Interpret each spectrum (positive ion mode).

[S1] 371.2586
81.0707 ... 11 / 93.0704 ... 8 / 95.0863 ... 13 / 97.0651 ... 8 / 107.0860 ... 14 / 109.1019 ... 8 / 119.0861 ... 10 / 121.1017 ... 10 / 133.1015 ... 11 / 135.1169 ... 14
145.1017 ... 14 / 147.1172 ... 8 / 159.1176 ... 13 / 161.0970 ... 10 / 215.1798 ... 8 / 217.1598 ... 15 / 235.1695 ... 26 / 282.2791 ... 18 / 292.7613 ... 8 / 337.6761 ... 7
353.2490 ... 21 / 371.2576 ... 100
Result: Ion formula C24H35O3+; adduct and structure open. Estimated probability 0.98. RT 316 s.
Possible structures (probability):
3,6-Diketocholanic acid, CC(CCC(=O)O)C1CCC2C3CC(=O)C4CC(=O)CCC4(C)C3CCC12C as [M+H-H2O]+ 0.05
CC(CCC(=O)O)C1CCC2C3=CC=C4CC(=O)CCC4(C)C3CCC21C as [M+H]+ 0.05
7alpha-hydroxy-3-oxochol-4-en-24-oate, CC(CCC(=O)O)C1CCC2C3C(O)CC4=CC(=O)CCC4(C)C3CCC12C as [M+H-H2O]+ 0.05
other 0.85
Assigned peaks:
371.2576 precursor
353.2490 C24H33O2+ (H2O lost)
235.1695 C15H23O2+ (C9H12O lost)
217.1598 C15H21O+ (C9H14O2 lost)
215.1798 C16H23+ (C8H12O3 lost)
161.0970 C11H13O+
159.1176 C12H15+
147.1172 C11H15+
145.1017 C11H13+
135.1169 C10H15+
133.1015 C10H13+
121.1017 C9H13+
119.0861 C9H11+
109.1019 C8H13+
107.0860 C8H11+
97.0651 C6H9O+
95.0863 C7H11+
93.0704 C7H9+
81.0707 C6H9+

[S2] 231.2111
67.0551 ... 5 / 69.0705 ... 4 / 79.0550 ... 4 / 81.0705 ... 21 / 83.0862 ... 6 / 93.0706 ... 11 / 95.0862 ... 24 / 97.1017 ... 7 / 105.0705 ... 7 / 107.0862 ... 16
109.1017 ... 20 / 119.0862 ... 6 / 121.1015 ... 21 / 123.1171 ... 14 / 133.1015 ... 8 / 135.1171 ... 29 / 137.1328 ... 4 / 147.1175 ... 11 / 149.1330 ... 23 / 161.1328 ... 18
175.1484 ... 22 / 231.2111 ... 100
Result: Ion formula C17H27+; adduct and structure open. Estimated probability 1.00. RT 325 s.
Assigned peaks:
231.2111 precursor
175.1484 C13H19+ (C4H8 lost)
161.1328 C12H17+ (C5H10 lost)
149.1330 C11H17+ (C6H10 lost)
147.1175 C11H15+ (C6H12 lost)
137.1328 C10H17+ (C7H10 lost)
135.1171 C10H15+ (C7H12 lost)
133.1015 C10H13+ (C7H14 lost)
123.1171 C9H15+ (C8H12 lost)
121.1015 C9H13+ (C8H14 lost)
119.0862 C9H11+ (C8H16 lost)
109.1017 C8H13+ (C9H14 lost)
107.0862 C8H11+ (C9H16 lost)
105.0705 C8H9+ (C9H18 lost)
97.1017 C7H13+ (C10H14 lost)
95.0862 C7H11+ (C10H16 lost)
93.0706 C7H9+ (C10H18 lost)
83.0862 C6H11+ (C11H16 lost)
81.0705 C6H9+ (C11H18 lost)
79.0550 C6H7+ (C11H20 lost)
69.0705 C5H9+ (C12H18 lost)
67.0551 C5H7+ (C12H20 lost)

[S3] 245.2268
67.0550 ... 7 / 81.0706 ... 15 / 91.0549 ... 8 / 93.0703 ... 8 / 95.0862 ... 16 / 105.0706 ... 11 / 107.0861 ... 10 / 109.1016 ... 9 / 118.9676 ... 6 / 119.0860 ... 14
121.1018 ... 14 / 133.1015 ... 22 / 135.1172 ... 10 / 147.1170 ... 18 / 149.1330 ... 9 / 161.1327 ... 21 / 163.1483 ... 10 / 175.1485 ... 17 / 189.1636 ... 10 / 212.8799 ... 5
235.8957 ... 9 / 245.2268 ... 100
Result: Ion formula C18H29+; adduct and structure open. Estimated probability 1.00. RT 388 s.
Assigned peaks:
245.2268 precursor
189.1636 C14H21+ (C4H8 lost)
175.1485 C13H19+ (C5H10 lost)
163.1483 C12H19+ (C6H10 lost)
161.1327 C12H17+ (C6H12 lost)
149.1330 C11H17+ (C7H12 lost)
147.1170 C11H15+ (C7H14 lost)
135.1172 C10H15+ (C8H14 lost)
133.1015 C10H13+ (C8H16 lost)
121.1018 C9H13+ (C9H16 lost)
119.0860 C9H11+ (C9H18 lost)
109.1016 C8H13+ (C10H16 lost)
107.0861 C8H11+ (C10H18 lost)
105.0706 C8H9+ (C10H20 lost)
95.0862 C7H11+ (C11H18 lost)
93.0703 C7H9+ (C11H20 lost)
91.0549 C7H7+ (C11H22 lost)
81.0706 C6H9+ (C12H20 lost)
67.0550 C5H7+ (C13H22 lost)

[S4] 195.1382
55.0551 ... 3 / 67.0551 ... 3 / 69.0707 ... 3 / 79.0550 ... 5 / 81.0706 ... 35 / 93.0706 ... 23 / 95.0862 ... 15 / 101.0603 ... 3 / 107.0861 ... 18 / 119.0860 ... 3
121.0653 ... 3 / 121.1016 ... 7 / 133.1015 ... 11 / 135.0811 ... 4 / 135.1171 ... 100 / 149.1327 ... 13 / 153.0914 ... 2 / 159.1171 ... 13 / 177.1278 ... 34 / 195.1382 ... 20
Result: Ion formula C12H19O2+; adduct and structure open. Estimated probability 1.00. RT 337 s.
Assigned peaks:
195.1382 precursor
177.1278 C12H17O+ (H2O lost)
159.1171 C12H15+ (2 H2O lost)
149.1327 C11H17+ (CH2O2 lost)
135.1171 C10H15+ (C2H4O2 lost)
135.0811 C9H11O+ (C3H8O lost)
133.1015 C10H13+ (C2H6O2 lost)
121.1016 C9H13+ (C3H6O2 lost)
107.0861 C8H11+ (C4H8O2 lost)
95.0862 C7H11+ (C5H8O2 lost)
93.0706 C7H9+ (C5H10O2 lost)
81.0706 C6H9+ (C6H10O2 lost)
79.0550 C6H7+ (C6H12O2 lost)

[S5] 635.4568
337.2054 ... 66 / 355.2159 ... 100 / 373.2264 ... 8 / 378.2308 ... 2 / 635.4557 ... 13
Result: No annotation. RT 356 s.

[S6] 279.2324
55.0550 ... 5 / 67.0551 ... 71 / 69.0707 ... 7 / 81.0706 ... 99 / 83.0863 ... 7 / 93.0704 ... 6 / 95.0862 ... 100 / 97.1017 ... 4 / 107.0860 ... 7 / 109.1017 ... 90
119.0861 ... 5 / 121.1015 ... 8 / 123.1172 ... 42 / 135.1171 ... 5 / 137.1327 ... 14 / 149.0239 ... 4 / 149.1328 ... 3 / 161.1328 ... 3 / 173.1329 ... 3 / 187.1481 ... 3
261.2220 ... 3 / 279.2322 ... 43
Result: Ion formula C18H31O2+; adduct and structure open. Class: Fatty Acyls. Estimated probability 1.00. RT 374 s.
Assigned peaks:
279.2322 precursor
137.1327 C10H17+ (C8H14O2 lost)
135.1171 C10H15+ (C8H16O2 lost)
123.1172 C9H15+ (C9H16O2 lost)
121.1015 C9H13+ (C9H18O2 lost)
119.0861 C9H11+ (C9H20O2 lost)
109.1017 C8H13+ (C10H18O2 lost)
107.0860 C8H11+ (C10H20O2 lost)
97.1017 C7H13+ (C11H18O2 lost)
95.0862 C7H11+ (C11H20O2 lost)
93.0704 C7H9+ (C11H22O2 lost)
83.0863 C6H11+ (C12H20O2 lost)
81.0706 C6H9+ (C12H22O2 lost)
69.0707 C5H9+
67.0551 C5H7+
55.0550 C4H7+

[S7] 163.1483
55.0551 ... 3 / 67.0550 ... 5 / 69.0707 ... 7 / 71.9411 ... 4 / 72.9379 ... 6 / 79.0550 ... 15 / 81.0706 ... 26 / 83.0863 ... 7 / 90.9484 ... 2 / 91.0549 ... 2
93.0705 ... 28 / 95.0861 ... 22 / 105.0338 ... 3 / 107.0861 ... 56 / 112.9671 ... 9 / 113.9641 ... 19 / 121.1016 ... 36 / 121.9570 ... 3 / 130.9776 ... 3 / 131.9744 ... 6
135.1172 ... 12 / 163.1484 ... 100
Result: Ion formula C12H19+; adduct and structure open. Possibly formed in the source. Estimated probability 0.99. RT 352 s.
Assigned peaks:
163.1484 precursor
135.1172 C10H15+ (C2H4 lost)
121.1016 C9H13+ (C3H6 lost)
107.0861 C8H11+ (C4H8 lost)
95.0861 C7H11+ (C5H8 lost)
93.0705 C7H9+ (C5H10 lost)
91.0549 C7H7+ (C5H12 lost)
83.0863 C6H11+ (C6H8 lost)
81.0706 C6H9+ (C6H10 lost)
79.0550 C6H7+ (C6H12 lost)
69.0707 C5H9+ (C7H10 lost)
67.0550 C5H7+ (C7H12 lost)
55.0551 C4H7+ (C8H12 lost)

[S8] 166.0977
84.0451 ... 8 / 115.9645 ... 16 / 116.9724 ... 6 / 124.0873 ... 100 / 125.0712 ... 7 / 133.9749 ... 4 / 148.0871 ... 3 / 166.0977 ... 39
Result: Ion formula C8H12N3O+; adduct and structure open. Class: Organonitrogen compounds. Estimated probability 1.00. RT 442 s.
Assigned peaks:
166.0977 precursor
125.0712 C6H9N2O+ (C2H3N lost)
124.0873 C6H10N3+ (C2H2O lost)
84.0451 C4H6NO+ (C4H6N2 lost)

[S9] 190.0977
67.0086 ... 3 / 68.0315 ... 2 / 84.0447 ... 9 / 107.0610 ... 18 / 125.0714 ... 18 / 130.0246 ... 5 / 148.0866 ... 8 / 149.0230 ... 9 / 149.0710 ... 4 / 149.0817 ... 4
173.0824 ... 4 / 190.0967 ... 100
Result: Ion formula C10H12N3O+; adduct and structure open. Estimated probability 0.99. RT 408 s.
Assigned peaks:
190.0967 precursor
149.0710 C8H9N2O+ (C2H3N lost)
148.0866 C8H10N3+ (C2H2O lost)
125.0714 C6H9N2O+ (C4H3N lost)
107.0610 C6H7N2+ (C4H5NO lost)
84.0447 C4H6NO+ (C6H6N2 lost)

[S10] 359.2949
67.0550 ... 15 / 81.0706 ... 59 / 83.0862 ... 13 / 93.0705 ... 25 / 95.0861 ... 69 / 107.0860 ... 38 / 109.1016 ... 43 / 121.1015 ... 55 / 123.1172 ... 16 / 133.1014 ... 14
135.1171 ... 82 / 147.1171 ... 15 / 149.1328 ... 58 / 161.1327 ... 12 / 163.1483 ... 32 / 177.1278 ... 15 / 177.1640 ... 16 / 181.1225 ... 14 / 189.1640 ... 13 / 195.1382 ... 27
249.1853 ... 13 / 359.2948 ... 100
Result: [M+H-H2O]+, C24H40O3, C1CC(C(C)CCC(=O)O)C2(C)CCC3C(CCC4CC(O)CCC43C)C12, Lithocholic acid [level 2]. RT 333 s.
Assigned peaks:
359.2948 precursor
249.1853 C16H25O2+ (C8H14 lost)
195.1382 C12H19O2+ (C12H20 lost)
189.1640 C14H21+ (C10H18O2 lost)
181.1225 C11H17O2+ (C13H22 lost)
177.1640 C13H21+ (C11H18O2 lost)
177.1278 C12H17O+ (C12H22O lost)
163.1483 C12H19+ (C12H20O2 lost)
161.1327 C12H17+ (C12H22O2 lost)
149.1328 C11H17+
147.1171 C11H15+
135.1171 C10H15+
133.1014 C10H13+
123.1172 C9H15+
121.1015 C9H13+
109.1016 C8H13+
107.0860 C8H11+
95.0861 C7H11+
93.0705 C7H9+
83.0862 C6H11+
81.0706 C6H9+
67.0550 C5H7+

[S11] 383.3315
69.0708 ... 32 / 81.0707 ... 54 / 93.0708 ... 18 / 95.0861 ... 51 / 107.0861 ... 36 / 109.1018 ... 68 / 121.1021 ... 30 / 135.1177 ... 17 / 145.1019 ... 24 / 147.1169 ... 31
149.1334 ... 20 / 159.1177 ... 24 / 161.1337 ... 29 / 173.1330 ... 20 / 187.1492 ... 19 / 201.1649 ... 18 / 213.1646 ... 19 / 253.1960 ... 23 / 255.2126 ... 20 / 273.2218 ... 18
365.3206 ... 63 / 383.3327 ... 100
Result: Ion formula C27H43O+; adduct and structure open. Class: Steroids and steroid derivatives. Estimated probability 1.00. RT 324 s.
Assigned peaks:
383.3327 precursor
365.3206 C27H41+ (H2O lost)
273.2218 C19H29O+ (C8H14 lost)
253.1960 C19H25+ (C8H18O lost)
213.1646 C16H21+ (C11H22O lost)
201.1649 C15H21+ (C12H22O lost)
187.1492 C14H19+ (C13H24O lost)
173.1330 C13H17+
161.1337 C12H17+
159.1177 C12H15+
149.1334 C11H17+
147.1169 C11H15+
145.1019 C11H13+
135.1177 C10H15+
121.1021 C9H13+
109.1018 C8H13+
107.0861 C8H11+
95.0861 C7H11+
93.0708 C7H9+
81.0707 C6H9+
69.0708 C5H9+

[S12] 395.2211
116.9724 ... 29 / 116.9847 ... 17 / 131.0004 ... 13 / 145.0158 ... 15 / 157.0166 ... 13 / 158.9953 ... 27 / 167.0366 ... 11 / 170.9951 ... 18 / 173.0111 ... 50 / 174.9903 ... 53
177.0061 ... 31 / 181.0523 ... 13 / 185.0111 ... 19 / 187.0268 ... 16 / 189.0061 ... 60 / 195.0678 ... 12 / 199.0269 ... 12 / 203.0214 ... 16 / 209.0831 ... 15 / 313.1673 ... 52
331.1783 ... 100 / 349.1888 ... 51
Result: No confident match or formula. RT 403 s.

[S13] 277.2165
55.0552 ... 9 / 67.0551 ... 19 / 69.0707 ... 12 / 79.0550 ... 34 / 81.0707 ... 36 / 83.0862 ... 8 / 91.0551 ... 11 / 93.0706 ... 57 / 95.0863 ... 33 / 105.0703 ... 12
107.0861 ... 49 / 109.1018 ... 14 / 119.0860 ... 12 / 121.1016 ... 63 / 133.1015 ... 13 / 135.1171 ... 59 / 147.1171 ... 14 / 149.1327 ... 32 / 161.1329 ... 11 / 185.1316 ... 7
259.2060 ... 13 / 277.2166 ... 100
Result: Ion formula C18H29O2+; adduct and structure open. Estimated probability 1.00. RT 306 s.
Assigned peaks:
277.2166 precursor
259.2060 C18H27O+ (H2O lost)
161.1329 C12H17+ (C6H12O2 lost)
149.1327 C11H17+ (C7H12O2 lost)
147.1171 C11H15+ (C7H14O2 lost)
135.1171 C10H15+ (C8H14O2 lost)
133.1015 C10H13+ (C8H16O2 lost)
121.1016 C9H13+ (C9H16O2 lost)
119.0860 C9H11+ (C9H18O2 lost)
109.1018 C8H13+ (C10H16O2 lost)
107.0861 C8H11+ (C10H18O2 lost)
105.0703 C8H9+ (C10H20O2 lost)
95.0863 C7H11+ (C11H18O2 lost)
93.0706 C7H9+ (C11H20O2 lost)
91.0551 C7H7+ (C11H22O2 lost)
83.0862 C6H11+ (C12H18O2 lost)
81.0707 C6H9+ (C12H20O2 lost)
79.0550 C6H7+ (C12H22O2 lost)
69.0707 C5H9+
67.0551 C5H7+
55.0552 C4H7+

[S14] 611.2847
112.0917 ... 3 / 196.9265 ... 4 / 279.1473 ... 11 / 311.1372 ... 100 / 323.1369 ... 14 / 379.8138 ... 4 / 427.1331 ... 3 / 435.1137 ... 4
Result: No annotation. RT 435 s.

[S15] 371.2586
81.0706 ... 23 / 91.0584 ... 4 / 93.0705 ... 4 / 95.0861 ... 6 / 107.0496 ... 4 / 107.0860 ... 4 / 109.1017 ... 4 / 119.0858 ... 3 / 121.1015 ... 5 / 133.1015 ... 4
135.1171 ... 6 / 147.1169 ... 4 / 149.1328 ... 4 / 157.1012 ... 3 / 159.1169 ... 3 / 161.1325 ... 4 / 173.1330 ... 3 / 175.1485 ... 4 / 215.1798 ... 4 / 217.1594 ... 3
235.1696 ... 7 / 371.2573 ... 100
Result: Likely formula C24H34O3 ([M+H]+, ion C24H35O3+). Estimated probability 0.74. RT 337 s.
Possible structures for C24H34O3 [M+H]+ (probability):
CC(CCC(=O)O)C1CCC2C3C(=O)C=C4C=CCCC4(C)C3CCC12C (in silico) 0.11
CC12CCC(O)CC1=CC(=O)C1C2CCC2(C)C1CC(O)C2C1=CCCC1 0.10
CC(CCC(=O)O)C1CCC2C3=CC=C4CC(=O)CCC4(C)C3CCC21C 0.06
other 0.73
Assigned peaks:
371.2573 precursor
235.1696 C15H23O2+ (C9H12O lost)
217.1594 C15H21O+ (C9H14O2 lost)
215.1798 C16H23+ (C8H12O3 lost)
175.1485 C13H19+ (C11H16O3 lost)
173.1330 C13H17+ (C11H18O3 lost)
161.1325 C12H17+
159.1169 C12H15+
157.1012 C12H13+
149.1328 C11H17+
147.1169 C11H15+
135.1171 C10H15+
133.1015 C10H13+
121.1015 C9H13+
119.0858 C9H11+
109.1017 C8H13+
107.0860 C8H11+
107.0496 C7H7O+
95.0861 C7H11+
93.0705 C7H9+
81.0706 C6H9+

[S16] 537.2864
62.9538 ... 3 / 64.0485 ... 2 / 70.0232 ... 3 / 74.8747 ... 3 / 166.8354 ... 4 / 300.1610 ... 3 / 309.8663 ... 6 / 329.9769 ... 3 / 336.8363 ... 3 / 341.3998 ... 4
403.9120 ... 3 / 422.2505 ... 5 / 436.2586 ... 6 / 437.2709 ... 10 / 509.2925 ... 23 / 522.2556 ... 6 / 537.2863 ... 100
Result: Unassigned. RT 384 s.

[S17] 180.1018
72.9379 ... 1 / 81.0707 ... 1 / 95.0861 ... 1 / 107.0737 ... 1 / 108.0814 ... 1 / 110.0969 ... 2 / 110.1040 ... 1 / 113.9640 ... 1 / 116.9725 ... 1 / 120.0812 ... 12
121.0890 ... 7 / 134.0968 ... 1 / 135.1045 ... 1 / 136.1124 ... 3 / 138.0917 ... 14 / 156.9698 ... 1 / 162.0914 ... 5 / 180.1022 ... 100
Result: Ion formula C10H14NO2+; adduct and structure open. Class: Pyridines and derivatives. Estimated probability 0.99. RT 303 s.
Assigned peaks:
180.1022 precursor
162.0914 C10H12NO+ (H2O lost)
138.0917 C8H12NO+ (C2H2O lost)
136.1124 C9H14N+ (CO2 lost)
134.0968 C9H12N+ (CH2O2 lost)
121.0890 C8H11N+•
120.0812 C8H10N+ (C2H4O2 lost)
110.0969 C7H12N+ (C3H2O2 lost)
108.0814 C7H10N+ (C3H4O2 lost)
95.0861 C7H11+ (C3H3NO2 lost)
81.0707 C6H9+ (C4H5NO2 lost)

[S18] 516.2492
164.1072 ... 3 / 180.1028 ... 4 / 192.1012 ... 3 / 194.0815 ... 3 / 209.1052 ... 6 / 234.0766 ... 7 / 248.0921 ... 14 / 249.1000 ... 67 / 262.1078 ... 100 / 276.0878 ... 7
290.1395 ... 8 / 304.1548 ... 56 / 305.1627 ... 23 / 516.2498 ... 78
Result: No confident match or formula. RT 294 s.

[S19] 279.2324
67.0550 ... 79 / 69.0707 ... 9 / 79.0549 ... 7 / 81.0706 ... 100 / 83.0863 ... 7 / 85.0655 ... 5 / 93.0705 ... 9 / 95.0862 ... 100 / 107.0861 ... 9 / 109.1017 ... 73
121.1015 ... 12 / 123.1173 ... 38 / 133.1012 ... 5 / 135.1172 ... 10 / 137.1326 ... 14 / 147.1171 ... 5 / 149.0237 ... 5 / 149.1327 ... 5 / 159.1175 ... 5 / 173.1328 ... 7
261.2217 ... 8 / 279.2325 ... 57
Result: Ion formula C18H31O2+; adduct and structure open. Class: Fatty Acyls. Estimated probability 1.00. RT 321 s.
Assigned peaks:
279.2325 precursor
261.2217 C18H29O+ (H2O lost)
149.1327 C11H17+ (C7H14O2 lost)
147.1171 C11H15+ (C7H16O2 lost)
137.1326 C10H17+ (C8H14O2 lost)
135.1172 C10H15+ (C8H16O2 lost)
133.1012 C10H13+ (C8H18O2 lost)
123.1173 C9H15+ (C9H16O2 lost)
121.1015 C9H13+ (C9H18O2 lost)
109.1017 C8H13+ (C10H18O2 lost)
107.0861 C8H11+ (C10H20O2 lost)
95.0862 C7H11+ (C11H20O2 lost)
93.0705 C7H9+ (C11H22O2 lost)
85.0655 C5H9O+ (C13H22O lost)
83.0863 C6H11+ (C12H20O2 lost)
81.0706 C6H9+ (C12H22O2 lost)
79.0549 C6H7+
69.0707 C5H9+
67.0550 C5H7+

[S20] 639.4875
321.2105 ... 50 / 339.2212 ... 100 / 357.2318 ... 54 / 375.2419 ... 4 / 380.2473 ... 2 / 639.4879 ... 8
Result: Not annotated. RT 346 s.

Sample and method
Organism: Homo sapiens
Mass spectrometer: Q Exactive
Clinical group: rheumatoid arthritis
Time: visit T2
Material: feces
Method: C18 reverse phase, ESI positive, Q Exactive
Treatment: anti-inflammatory diet
Extract: methanol-water (1:1)
Project: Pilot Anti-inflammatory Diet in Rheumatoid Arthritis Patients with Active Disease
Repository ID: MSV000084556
